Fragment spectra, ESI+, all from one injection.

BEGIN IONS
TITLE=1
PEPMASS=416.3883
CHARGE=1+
58.0295 3 C2H4NO+
71.0861 2 C5H11+
105.0337 46 C7H5O+
136.0756 9 C8H10NO+
416.3879 100 C28H50NO+ precursor
END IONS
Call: Likely formula C28H49NO ([M+H]+, ion C28H50NO+). Likely class: Benzene and substituted derivatives. tR 14.0 min.
Structure candidates for C28H49NO [M+H]+, most likely first: 0.18 CCCCCCCCCCCCCCCCCCCCN(C)C(=O)c1ccccc1 (in silico); 0.82 none of these

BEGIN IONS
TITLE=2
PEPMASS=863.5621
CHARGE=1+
67.0549 24 C5H7+
67.0602 4
69.0705 9 C5H9+
71.0862 17 C5H11+
79.0548 7 C6H7+
81.0704 30 C6H9+
83.0860 9 C6H11+
85.1017 10 C6H13+
93.0703 7 C7H9+
95.0859 29 C7H11+
97.1017 7 C7H13+
109.1014 15 C8H13+
123.1169 6 C9H15+
603.5342 100 C39H71O4+
604.5371 15
END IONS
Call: Likely formula C45H83O13P ([M+H]+, ion C45H84O13P+). Likely class: Glycerophospholipids. tR 14.0 min.

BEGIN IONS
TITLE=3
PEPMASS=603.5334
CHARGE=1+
55.0550 7 C4H7+
57.0707 22 C4H9+
67.0549 40 C5H7+
69.0706 16 C5H9+
71.0862 21 C5H11+
79.0548 11 C6H7+
81.0704 46 C6H9+
83.0860 14 C6H11+
85.1016 14 C6H13+
91.0546 4 C7H7+
92.0181 2
92.0243 3
93.0703 11 C7H9+
95.0859 47 C7H11+
97.1016 10 C7H13+
105.0704 4 C8H9+
107.0856 7 C8H11+
109.1014 20 C8H13+
111.1170 3 C8H15+
119.0856 3 C9H11+
121.1009 7 C9H13+
123.1167 10 C9H15+
133.1014 5 C10H13+
135.1167 3 C10H15+
603.5340 100 C39H71O4+ precursor
END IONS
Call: Likely formula C39H72O5 ([M+H-H2O]+, ion C39H71O4+). Likely class: Glycerolipids. tR 14.3 min.

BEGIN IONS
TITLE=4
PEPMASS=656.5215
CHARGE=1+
55.0550 8 C4H7+
67.0549 48 C5H7+
69.0705 22 C5H9+
79.0548 24 C6H7+
81.0704 46 C6H9+
83.0860 12 C6H11+
91.0546 20 C7H7+
93.0703 25 C7H9+
95.0859 43 C7H11+
105.0699 13 C8H9+
107.0860 16 C8H11+
109.1012 18 C8H13+
117.0701 11 C9H9+
119.0854 17 C9H11+
121.1011 14 C9H13+
131.0855 18 C10H11+
133.1009 14 C10H13+
145.1011 12 C11H13+
147.1164 9 C11H15+
159.1164 12 C12H15+
171.1167 9 C13H15+
201.1637 15 C15H21+
267.2103 14
285.2209 12
335.2575 27
337.2734 100 C21H37O3+
338.2770 10
359.2556 17
END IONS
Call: diacylglycerol; DG 38:7; C41H66O5; [M+NH4]+. tR 14.4 min.

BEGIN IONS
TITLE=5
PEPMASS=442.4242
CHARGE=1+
60.0451 6 C2H6NO+
85.0652 13 C5H9O+
89.0601 100
326.3408 12
382.4034 23
END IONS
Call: The ion is C27H56NO3+. tR 14.5 min.

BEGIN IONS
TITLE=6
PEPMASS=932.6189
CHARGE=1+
67.0549 14 C5H7+
69.0705 8 C5H9+
71.0862 14 C5H11+
79.0547 8 C6H7+
81.0705 18 C6H9+
83.0860 7 C6H11+
85.1016 8 C6H13+
91.0547 15 C7H7+
93.0704 9 C7H9+
95.0859 20 C7H11+
97.1014 5 C7H13+
105.0701 10 C8H9+
109.1012 9 C8H13+
119.0853 8 C9H11+
131.0854 4 C10H11+
133.1012 5 C10H13+
655.5650 100
656.5684 19
END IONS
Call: PI 40:4, C49H87O13P, [M+NH4]+; phosphatidylinositol by its class-specific fragments. tR 14.5 min.

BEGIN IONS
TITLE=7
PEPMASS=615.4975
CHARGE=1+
55.0549 5 C4H7+
67.0549 31 C5H7+
69.0705 18 C5H9+
79.0547 14 C6H7+
81.0704 39 C6H9+
83.0858 10 C6H11+
91.0546 7 C7H7+
93.0702 22 C7H9+
95.0860 36 C7H11+
97.1016 4 C7H13+
105.0701 11 C8H9+
107.0859 17 C8H11+
109.1012 14 C8H13+
119.0859 15 C9H11+
121.1010 15 C9H13+
131.0855 9 C10H11+
133.1008 15 C10H13+
135.1164 16 C10H15+
145.1010 4 C11H13+
147.1165 12 C11H15+
149.1323 11 C11H17+
161.1322 11 C12H17+
175.1484 5 C13H19+
261.2211 12 C18H29O+
335.2580 10 C21H35O3+
337.2730 12
597.4878 11 C39H65O4+ (H2O lost)
615.4966 100 C39H67O5+ precursor
END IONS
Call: The ion is C39H67O5+. Likely class: Glycerolipids. tR 14.5 min.

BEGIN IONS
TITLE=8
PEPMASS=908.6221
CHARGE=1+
67.0549 18 C5H7+
71.0862 10 C5H11+
81.0704 23 C6H9+
92.0204 11
95.0860 31 C7H11+
97.1016 4 C7H13+
109.1016 11 C8H13+
123.1166 4 C9H15+
631.5650 100
632.5682 20
END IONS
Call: Fragments are those of a phosphatidylinositol. Mass fits PI 38:2, C47H87O13P, as [M+NH4]+. tR 14.7 min.

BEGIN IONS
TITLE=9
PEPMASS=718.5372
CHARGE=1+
55.0550 4 C4H7+
57.0707 12 C4H9+
67.0549 12 C5H7+
69.0705 15 C5H9+
71.0861 15 C5H11+
81.0704 18 C6H9+
83.0860 16 C6H11+
85.1017 10 C6H13+
93.0703 4 C7H9+
95.0859 26 C7H11+
97.1015 11 C7H13+
109.1013 12 C8H13+
111.1170 4 C8H15+
121.1012 7 C9H13+
123.1167 5 C9H15+
135.1167 5 C10H15+
184.0729 5
265.2518 4
308.2944 5
577.5181 100
578.5214 18
END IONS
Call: PE 34:1, C39H76NO8P, [M+H]+; phosphatidylethanolamine by its class-specific fragments. tR 14.9 min.

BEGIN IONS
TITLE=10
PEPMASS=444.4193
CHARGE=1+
58.0295 4 C2H4NO+
105.0337 43 C7H5O+
136.0755 9 C8H10NO+
444.4190 100 C30H54NO+ precursor
END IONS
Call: Likely formula C30H53NO ([M+H]+, ion C30H54NO+). Likely class: Benzene and substituted derivatives. tR 15.0 min.
Structure candidates for C30H53NO [M+H]+, most likely first: 0.18 CCCCCCCCCCCCCCCCCCCCCCN(C)C(=O)c1ccccc1 (in silico); 0.82 none of these

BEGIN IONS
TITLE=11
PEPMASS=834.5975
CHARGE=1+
60.0815 4 C3H10N+
67.0549 8 C5H7+
71.0736 7
71.0862 6 C5H11+
79.0548 5 C6H7+
81.0705 8 C6H9+
85.1017 5 C6H13+
86.0969 66 C5H12N+
93.0703 7 C7H9+
95.0858 8 C7H11+
107.0856 5 C8H11+
124.9997 11
146.9815 87 C2H5NaO4P+
184.0731 100
629.5504 5
651.5308 20
775.5231 14
834.5972 66 C46H86NNaO8P+ precursor
END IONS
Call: The ion is C46H86NNaO8P+. Likely class: Glycerophospholipids. tR 15.1 min.

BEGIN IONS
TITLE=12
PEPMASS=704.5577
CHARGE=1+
57.0343 4 C3H5O+
57.0707 19 C4H9+
69.0706 23 C5H9+
71.0862 20 C5H11+
81.0706 4 C6H9+
83.0860 19 C6H11+
85.1016 11 C6H13+
86.0969 16 C5H12N+
97.1015 10 C7H13+
124.9999 8 C2H6O4P+
184.0731 100 C5H15NO4P+
185.0764 4
563.5383 78
564.5398 13
END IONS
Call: The ion is C39H79NO7P+. Likely class: Glycerophospholipids. tR 15.4 min.

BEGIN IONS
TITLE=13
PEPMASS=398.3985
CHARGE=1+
57.0707 8 C4H9+
58.0296 4 C2H4NO+
71.0862 9 C5H11+
85.1015 3 C6H13+
88.0397 8 C3H6NO2+
90.0554 26 C3H8NO2+
92.0213 3
398.3987 100 C25H52NO2+ precursor
END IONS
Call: Likely formula C25H51NO2 ([M+H]+, ion C25H52NO2+). tR 15.4 min.

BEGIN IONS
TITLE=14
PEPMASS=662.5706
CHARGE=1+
55.0550 11 C4H7+
57.0343 10 C3H5O+
57.0707 12 C4H9+
67.0549 76 C5H7+
69.0705 51 C5H9+
79.0548 22 C6H7+
81.0704 94 C6H9+
83.0860 35 C6H11+
93.0703 29 C7H9+
95.0859 93 C7H11+
97.1015 21 C7H13+
105.0701 11 C8H9+
107.0857 24 C8H11+
109.1014 44 C8H13+
119.0857 11 C9H11+
121.1012 26 C9H13+
123.1169 24 C9H15+
133.1011 12 C10H13+
135.1167 17 C10H15+
337.2730 100
338.2769 9
339.2889 12
365.3043 91
439.2027 10
495.2650 19
627.5338 58
628.5375 12
645.5434 34
END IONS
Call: [M+NH4]+ of DG 18:2_20:2, C41H72O5 (rule-based lipid annotation). tR 15.6 min.

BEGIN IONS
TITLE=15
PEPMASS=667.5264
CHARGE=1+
57.0706 1 C4H9+
59.0612 1
60.0450 1
67.0547 1 C5H7+
69.0705 3 C5H9+
71.0863 1 C5H11+
78.0110 1
79.0547 1 C6H7+
81.0704 2 C6H9+
83.0861 1 C6H11+
92.0229 3
93.0703 1 C7H9+
95.0859 4 C7H11+
97.1016 1 C7H13+
103.8797 1
140.9118 1
278.1018 1
305.1168 1
359.2563 1 C21H36NaO3+
365.3038 1 C21H42NaO3+
368.2102 1
369.2166 1
505.8027 1
525.5876 1
632.4124 1
632.5590 1
667.5247 100 C41H72NaO5+ precursor
END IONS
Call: Best ion formula, uncertain: C41H72NaO5+. tR 15.6 min.

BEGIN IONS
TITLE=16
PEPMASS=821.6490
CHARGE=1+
60.0815 4 C3H10N+
71.0736 6
86.0969 51 C5H12N+
124.9996 9
146.9815 27 C2H5NaO4P+
184.0730 100
638.5835 47
639.5849 8
762.5761 18
821.6489 51 C46H91N2NaO6P+ precursor
END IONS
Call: The ion is C46H91N2NaO6P+. Likely class: Sphingolipids. tR 15.6 min.

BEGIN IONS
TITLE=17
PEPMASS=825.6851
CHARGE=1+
86.0968 18 C5H12N+
124.9997 10 C2H6O4P+
184.0729 100 C5H15NO4P+
END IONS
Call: The ion is C48H94N2O6P+. tR 15.7 min.

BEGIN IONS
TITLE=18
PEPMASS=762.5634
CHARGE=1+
59.0499 10 C3H7O+
77.0239 7 C2H5O3+
86.0969 16 C5H12N+
124.9997 10 C2H6O4P+
184.0730 100 C5H15NO4P+
185.0767 9
360.2658 11 C19H39NO3P+
388.2607 7 C20H39NO4P+
446.2657 4
464.2766 30
482.2866 7
744.5528 11
END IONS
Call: The ion is C41H81NO9P+. Likely class: Glycerophospholipids. tR 15.7 min.

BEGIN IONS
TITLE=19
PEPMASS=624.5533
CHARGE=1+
55.0550 19 C4H7+
57.0706 21 C4H9+
59.0610 22
67.0549 36 C5H7+
69.0705 50 C5H9+
71.0861 27 C5H11+
79.0548 9 C6H7+
81.0704 50 C6H9+
83.0861 41 C6H11+
85.1018 10 C6H13+
92.0180 12
92.0242 27
93.0703 18 C7H9+
95.0859 63 C7H11+
97.1018 32 C7H13+
107.0855 10 C8H11+
109.1013 27 C8H13+
121.1012 23 C9H13+
123.1165 11 C9H15+
135.1171 17 C10H15+
225.0425 9
239.0950 9
280.2634 9 C18H34NO+
325.2725 100
327.2881 43
337.2725 23
339.2885 68
589.5183 94 C38H69O4+ (H2O + NH3 lost)
END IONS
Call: Lipid: DG 35:2 (C38H70O5, [M+NH4]+). tR 15.7 min.

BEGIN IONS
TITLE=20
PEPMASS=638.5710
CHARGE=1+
55.0551 7 C4H7+
57.0342 9 C3H5O+
57.0706 20 C4H9+
67.0549 32 C5H7+
69.0705 20 C5H9+
71.0861 21 C5H11+
79.0548 8 C6H7+
81.0704 38 C6H9+
83.0860 20 C6H11+
85.1017 16 C6H13+
91.0544 5 C7H7+
93.0702 10 C7H9+
95.0859 43 C7H11+
97.1015 14 C7H13+
107.0858 6 C8H11+
109.1013 24 C8H13+
121.1010 7 C9H13+
123.1169 10 C9H15+
135.1166 5 C10H15+
137.1323 5 C10H17+
263.2361 8
337.2730 81
338.2770 8
339.2889 14
341.3043 100
342.3080 7
603.5339 48
604.5377 8
END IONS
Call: Lipid: DG 18:0_18:2 (C39H72O5, [M+NH4]+). tR 16.1 min.

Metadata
Organism: Homo sapiens
Instrument: Q-Exactive MS
Study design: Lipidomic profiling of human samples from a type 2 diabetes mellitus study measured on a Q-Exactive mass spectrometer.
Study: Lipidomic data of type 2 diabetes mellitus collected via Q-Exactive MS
